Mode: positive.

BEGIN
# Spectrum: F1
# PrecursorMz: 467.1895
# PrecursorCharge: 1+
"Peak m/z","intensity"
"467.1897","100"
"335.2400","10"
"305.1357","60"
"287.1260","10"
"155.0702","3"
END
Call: Ion C21H32NaO10+, likely [M+Na]+ of C21H32O10; structure open. Estimated probability 0.97. tR 2.1 min.
Peak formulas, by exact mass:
155.0702 = C8H11O3+
287.1260 = C15H20NaO4+
305.1357 = C15H22NaO5+
467.1897 = C21H32NaO10+ precursor

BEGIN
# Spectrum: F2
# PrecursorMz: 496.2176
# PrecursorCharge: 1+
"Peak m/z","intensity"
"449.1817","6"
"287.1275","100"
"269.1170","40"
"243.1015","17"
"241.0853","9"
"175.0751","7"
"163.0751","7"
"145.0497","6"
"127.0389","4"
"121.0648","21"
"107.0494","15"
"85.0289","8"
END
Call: Ion C24H34NO10+, likely [M+NH4]+ of C24H30O10; structure open. Likely class: 2-arylbenzofuran flavonoids. Estimated probability 0.96. tR 3.7 min.
Peak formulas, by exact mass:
85.0289 = C4H5O2+
107.0494 = C7H7O+
121.0648 = C8H9O+
127.0389 = C6H7O3+
145.0497 = C6H9O4+
163.0751 = C10H11O2+
175.0751 = C11H11O2+
241.0853 = C15H13O3+
243.1015 = C15H15O3+
269.1170 = C17H17O3+
287.1275 = C17H19O4+
449.1817 = C23H29O9+ loss of CH5NO

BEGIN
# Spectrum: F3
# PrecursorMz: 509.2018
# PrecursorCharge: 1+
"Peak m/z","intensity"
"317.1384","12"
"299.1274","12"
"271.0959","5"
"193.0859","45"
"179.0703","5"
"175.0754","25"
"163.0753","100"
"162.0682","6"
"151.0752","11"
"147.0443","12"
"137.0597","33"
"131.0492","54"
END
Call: Composition C25H33O11+; not identified further. Estimated probability 1.00. tR 3.7 min.
Peak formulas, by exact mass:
131.0492 = C9H7O+
137.0597 = C8H9O2+
147.0443 = C9H7O2+
151.0752 = C9H11O2+
163.0753 = C10H11O2+
175.0754 = C11H11O2+
179.0703 = C10H11O3+
193.0859 = C11H13O3+
271.0959 = C16H15O4+
299.1274 = C18H19O4+
317.1384 = C18H21O5+

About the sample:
Source: Pinus strobus
MS platform: Orbitrap Fusion
Study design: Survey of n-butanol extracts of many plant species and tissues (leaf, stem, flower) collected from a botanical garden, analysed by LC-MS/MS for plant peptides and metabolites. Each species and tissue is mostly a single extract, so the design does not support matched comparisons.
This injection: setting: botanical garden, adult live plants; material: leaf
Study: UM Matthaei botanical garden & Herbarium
